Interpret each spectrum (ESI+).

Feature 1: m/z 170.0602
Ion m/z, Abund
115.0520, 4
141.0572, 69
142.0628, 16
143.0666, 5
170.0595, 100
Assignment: The ion is C11H8NO+. Retention time: 156 s.
Assigned peaks: m/z 141.0572 C10H7N+• | m/z 170.0595 C11H8NO+ precursor

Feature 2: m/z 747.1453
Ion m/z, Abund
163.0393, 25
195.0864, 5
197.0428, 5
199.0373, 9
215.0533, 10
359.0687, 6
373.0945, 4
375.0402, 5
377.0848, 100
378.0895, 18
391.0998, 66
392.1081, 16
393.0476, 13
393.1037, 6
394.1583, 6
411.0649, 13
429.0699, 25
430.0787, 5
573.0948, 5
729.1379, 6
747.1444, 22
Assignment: Formula only (level 4): ion C26H26F3N8O15+; adduct uncertain. Retention time: 129 s.
Assigned peaks: m/z 195.0864 C7H15O6+ | m/z 729.1379 C26H24F3N8O14+ loss of H2O | m/z 747.1444 C26H26F3N8O15+ precursor

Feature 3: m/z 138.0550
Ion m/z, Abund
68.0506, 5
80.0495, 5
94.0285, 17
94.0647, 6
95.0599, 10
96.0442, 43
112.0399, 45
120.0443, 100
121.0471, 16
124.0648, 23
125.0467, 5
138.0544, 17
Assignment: The ion is C7H8NO2+. Retention time: 69 s.
Assigned peaks: m/z 80.0495 C5H6N+ loss of C2H2O2 | m/z 94.0285 C5H4NO+ loss of C2H4O | m/z 94.0647 C6H8N+ loss of CO2 | m/z 96.0442 C5H6NO+ loss of C2H2O | m/z 112.0399 C5H6NO2+ loss of C2H2 | m/z 120.0443 C7H6NO+ loss of H2O | m/z 138.0544 C7H8NO2+ precursor

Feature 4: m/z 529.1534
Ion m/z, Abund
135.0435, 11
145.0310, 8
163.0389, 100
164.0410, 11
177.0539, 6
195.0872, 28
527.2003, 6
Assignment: No confident match or formula. Retention time: 158 s.

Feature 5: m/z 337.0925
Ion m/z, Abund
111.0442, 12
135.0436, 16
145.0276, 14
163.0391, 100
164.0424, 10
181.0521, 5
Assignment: C16H17O8+; most likely C16H16O8 as [M+H]+. No structure assigned. Retention time: 161 s.
Assigned peaks: m/z 111.0442 C6H7O2+ | m/z 135.0436 C8H7O2+ | m/z 145.0276 C9H5O2+
Chance of each structure for C16H16O8 [M+H]+: Dactylifric acid, O=C(C=Cc1ccc(O)c(O)c1)OC1C=C(C(=O)O)CC(O)C1O (0.14) | 3-Caffeoylquinic acid lactone, O=C(C=Cc1ccc(O)c(O)c1)OC1CC2(O)CC(OC2=O)C1O (0.09) | 4-o-caffeoylshikimic acid, O=C(C=Cc1ccc(O)c(O)c1)OC1C(O)C=C(C(=O)O)CC1O (0.07) | O=C(C=Cc1ccc(O)c(O)c1)OC12CC(O)C(O)C(C1)OC2=O (0.05) | other (0.65)

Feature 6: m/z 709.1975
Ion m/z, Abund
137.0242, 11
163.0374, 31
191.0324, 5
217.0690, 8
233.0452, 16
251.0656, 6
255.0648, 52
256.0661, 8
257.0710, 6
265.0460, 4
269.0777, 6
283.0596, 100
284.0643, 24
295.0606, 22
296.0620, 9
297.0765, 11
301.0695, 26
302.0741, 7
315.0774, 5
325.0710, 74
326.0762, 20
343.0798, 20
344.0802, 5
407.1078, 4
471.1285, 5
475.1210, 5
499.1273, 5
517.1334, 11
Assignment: The ion is C32H37O18+. Retention time: 99 s.
Assigned peaks: m/z 137.0242 C7H5O3+ | m/z 233.0452 C12H9O5+ | m/z 255.0648 C15H11O4+ | m/z 283.0596 C16H11O5+ | m/z 295.0606 C17H11O5+ | m/z 297.0765 C17H13O5+ | m/z 325.0710 C18H13O6+ | m/z 471.1285 C24H23O10+ | m/z 517.1334 C25H25O12+

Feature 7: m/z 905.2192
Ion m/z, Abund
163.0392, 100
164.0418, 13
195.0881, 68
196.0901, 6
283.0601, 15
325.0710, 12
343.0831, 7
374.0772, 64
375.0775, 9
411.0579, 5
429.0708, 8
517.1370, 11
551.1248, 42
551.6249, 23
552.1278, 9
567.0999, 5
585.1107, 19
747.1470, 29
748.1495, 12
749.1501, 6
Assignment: No annotation. Retention time: 127 s.

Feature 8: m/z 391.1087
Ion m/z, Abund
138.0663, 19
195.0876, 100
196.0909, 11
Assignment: Not annotated. Retention time: 125 s.

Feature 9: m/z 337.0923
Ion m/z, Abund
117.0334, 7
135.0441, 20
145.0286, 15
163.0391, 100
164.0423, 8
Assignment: C16H17O8+; most likely C16H16O8 as [M+H]+. No structure assigned. Retention time: 201 s.
Assigned peaks: m/z 117.0334 C8H5O+ | m/z 135.0441 C8H7O2+ | m/z 145.0286 C9H5O2+
Chance of each structure for C16H16O8 [M+H]+: Dactylifric acid, O=C(C=Cc1ccc(O)c(O)c1)OC1C=C(C(=O)O)CC(O)C1O (0.14) | 3-Caffeoylquinic acid lactone, O=C(C=Cc1ccc(O)c(O)c1)OC1CC2(O)CC(OC2=O)C1O (0.09) | 4-o-caffeoylshikimic acid, O=C(C=Cc1ccc(O)c(O)c1)OC1C(O)C=C(C(=O)O)CC1O (0.07) | O=C(C=Cc1ccc(O)c(O)c1)OC12CC(O)C(O)C(C1)OC2=O (0.05) | other (0.65)

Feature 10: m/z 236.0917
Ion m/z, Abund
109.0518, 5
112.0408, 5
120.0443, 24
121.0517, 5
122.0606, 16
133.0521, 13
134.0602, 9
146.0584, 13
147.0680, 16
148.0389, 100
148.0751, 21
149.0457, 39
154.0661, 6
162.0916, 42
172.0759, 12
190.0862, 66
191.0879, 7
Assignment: C12H14NO4+; most likely C12H13NO4 as [M+H]+. No structure assigned. Retention time: 199 s.
Assigned peaks: m/z 120.0443 C7H6NO+ | m/z 122.0606 C7H8NO+ | m/z 133.0521 C8H7NO+• | m/z 134.0602 C8H8NO+ | m/z 147.0680 C9H9NO+• | m/z 148.0389 C8H6NO2+ loss of C4H8O2 | m/z 148.0751 C9H10NO+ loss of C3H4O3 | m/z 154.0661 C11H8N+ loss of CH6O4 | m/z 162.0916 C10H12NO+ loss of C2H2O3 | m/z 172.0759 C11H10NO+ loss of CH2O2 + H2O | m/z 190.0862 C11H12NO2+ loss of CH2O2

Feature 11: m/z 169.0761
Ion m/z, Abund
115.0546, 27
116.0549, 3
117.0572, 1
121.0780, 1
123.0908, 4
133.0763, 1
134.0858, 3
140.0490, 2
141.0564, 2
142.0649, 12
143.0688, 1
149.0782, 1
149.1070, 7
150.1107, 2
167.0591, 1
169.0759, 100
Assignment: C11H9N2+; most likely C11H8N2 as [M+H]+. No structure assigned. Retention time: 179 s.
Assigned peaks: m/z 115.0546 C9H7+ loss of C2H2N2 | m/z 140.0490 C10H6N+ loss of CH3N | m/z 142.0649 C10H8N+ loss of HCN | m/z 169.0759 C11H9N2+ precursor
Chance of each structure for C11H8N2 [M+H]+: Norharman, c1ccc2c(c1)[nH]c1cnccc12 (0.07) | Carboline, c1ccc2c(c1)[nH]c1ncccc12 (0.05) | other (0.88)

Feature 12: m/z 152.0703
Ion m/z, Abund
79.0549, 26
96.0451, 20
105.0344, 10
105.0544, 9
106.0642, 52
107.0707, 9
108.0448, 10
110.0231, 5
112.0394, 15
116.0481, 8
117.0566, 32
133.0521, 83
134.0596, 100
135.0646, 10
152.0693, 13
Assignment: C8H10NO2+; most likely C8H9NO2 as [M+H]+. No structure assigned. Retention time: 172 s.
Assigned peaks: m/z 79.0549 C6H7+ loss of C2H3NO2 | m/z 96.0451 C5H6NO+ loss of C3H4O | m/z 105.0344 C7H5O+ loss of CH5NO | m/z 106.0642 C7H8N+ loss of CH2O2 | m/z 108.0448 C6H6NO+ loss of C2H4O | m/z 110.0231 C5H4NO2+ loss of C3H6 | m/z 112.0394 C5H6NO2+ loss of C3H4 | m/z 117.0566 C8H7N+• | m/z 133.0521 C8H7NO+• | m/z 134.0596 C8H8NO+ loss of H2O | m/z 152.0693 C8H10NO2+ precursor
Chance of each structure for C8H9NO2 [M+H]+: 2-(3-hydroxyprop-1-enyl)pyridin-3-ol, OCC=Cc1ncccc1O (0.08) | 1-(3-hydroxy-2-pyridinyl)propan-1-one, CCC(=O)c1ncccc1O (0.04) | 6-(3-hydroxyprop-1-enyl)pyridin-3-ol, OCC=Cc1ccc(O)cn1 (0.04) | other (0.84)

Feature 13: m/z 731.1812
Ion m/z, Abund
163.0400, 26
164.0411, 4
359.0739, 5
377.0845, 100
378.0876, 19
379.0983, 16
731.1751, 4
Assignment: The ion is C32H36NaO18+. Retention time: 88 s.
Assigned peaks: m/z 359.0739 C16H16NaO8+ | m/z 377.0845 C16H18NaO9+ | m/z 731.1751 C32H36NaO18+ precursor

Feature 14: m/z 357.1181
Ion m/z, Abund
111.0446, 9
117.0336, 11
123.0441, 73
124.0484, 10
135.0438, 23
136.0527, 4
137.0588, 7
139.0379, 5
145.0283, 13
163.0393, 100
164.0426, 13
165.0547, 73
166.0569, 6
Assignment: C16H21O9+; most likely C16H20O9 as [M+H]+. No structure assigned. Retention time: 109 s.
Assigned peaks: m/z 111.0446 C6H7O2+ | m/z 117.0336 C8H5O+ | m/z 123.0441 C7H7O2+ | m/z 135.0438 C8H7O2+ | m/z 145.0283 C9H5O2+ | m/z 165.0547 C9H9O3+

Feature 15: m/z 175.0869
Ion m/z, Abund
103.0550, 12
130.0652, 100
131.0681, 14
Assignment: C10H11N2O+; most likely C10H10N2O as [M+H]+. No structure assigned. Retention time: 159 s.
Assigned peaks: m/z 103.0550 C8H7+ loss of C2H4N2O | m/z 130.0652 C9H8N+ loss of CH3NO
Chance of each structure for C10H10N2O [M+H]+: indole-3-acetamide, NC(=O)Cc1c[nH]c2ccccc12 (0.34) | (NE)-N-[2-(1H-indol-3-yl)ethylidene]hydroxylamine, ON=CCc1c[nH]c2ccccc12 (0.06) | other (0.60)

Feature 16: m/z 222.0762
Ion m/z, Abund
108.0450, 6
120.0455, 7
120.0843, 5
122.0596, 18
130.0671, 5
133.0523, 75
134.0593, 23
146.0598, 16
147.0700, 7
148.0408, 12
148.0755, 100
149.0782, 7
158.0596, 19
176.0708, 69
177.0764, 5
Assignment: C11H12NO4+; most likely C11H11NO4 as [M+H]+. No structure assigned. Retention time: 117 s.
Assigned peaks: m/z 108.0450 C6H6NO+ | m/z 122.0596 C7H8NO+ | m/z 133.0523 C8H7NO+• | m/z 134.0593 C8H8NO+ loss of C3H4O3 | m/z 146.0598 C9H8NO+ loss of C2H4O3 | m/z 148.0755 C9H10NO+ loss of C2H2O3 | m/z 158.0596 C10H8NO+ loss of CH2O2 + H2O | m/z 176.0708 C10H10NO2+ loss of CH2O2
Chance of each structure for C11H11NO4 [M+H]+: 1-(4-hydroxyphenyl)-5-oxopyrrolidine-2-carboxylic acid, O=C(O)C1CCC(=O)N1c1ccc(O)cc1 (0.31) | O=C(O)C1CCc2ccc(O)cc2NC1=O (0.07) | O=C1CCC(C(=O)O)c2cc(O)ccc2N1 (0.04) | O=C1CCC(C(=O)O)Nc2ccc(O)cc21 (in silico) (0.03) | other (0.55)

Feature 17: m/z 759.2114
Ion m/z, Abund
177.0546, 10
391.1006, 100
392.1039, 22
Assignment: The ion is C34H40NaO18+. Retention time: 203 s.
Assigned peaks: m/z 177.0546 C10H9O3+ | m/z 391.1006 C17H20NaO9+

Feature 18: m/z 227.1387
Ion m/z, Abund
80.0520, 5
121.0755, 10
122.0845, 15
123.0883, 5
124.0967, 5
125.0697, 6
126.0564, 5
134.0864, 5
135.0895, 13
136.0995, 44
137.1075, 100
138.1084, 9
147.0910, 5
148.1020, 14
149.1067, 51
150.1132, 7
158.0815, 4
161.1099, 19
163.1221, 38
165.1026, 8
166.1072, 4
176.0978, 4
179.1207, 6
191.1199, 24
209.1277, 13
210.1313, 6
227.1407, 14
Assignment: C11H19N2O3+; most likely C11H18N2O3 as [M+H]+. No structure assigned. Likely class: Diazines. Retention time: 106 s.
Assigned peaks: m/z 121.0755 C7H9N2+ | m/z 122.0845 C7H10N2+• | m/z 136.0995 C8H12N2+• | m/z 137.1075 C8H13N2+ loss of C3H6O3 | m/z 147.0910 C9H11N2+ loss of C2H8O3 | m/z 149.1067 C9H13N2+ loss of C2H6O3 | m/z 150.1132 C6H16NO3+ loss of C5H3N | m/z 158.0815 C7H12NO3+ loss of C4H7N | m/z 163.1221 C10H15N2+ loss of CH2O2 + H2O | m/z 165.1026 C9H13N2O+ loss of C2H6O2 | m/z 209.1277 C11H17N2O2+ loss of H2O | m/z 227.1407 C11H19N2O3+ precursor

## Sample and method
Source given for the study: food metagenome
Mass spectrometer: maXis
Preparation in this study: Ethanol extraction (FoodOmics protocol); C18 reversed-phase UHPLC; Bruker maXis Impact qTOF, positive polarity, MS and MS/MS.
Extract: ethanol
Material: coffee
Method: C18 reversed-phase UHPLC, maXis Impact, positive mode
Study: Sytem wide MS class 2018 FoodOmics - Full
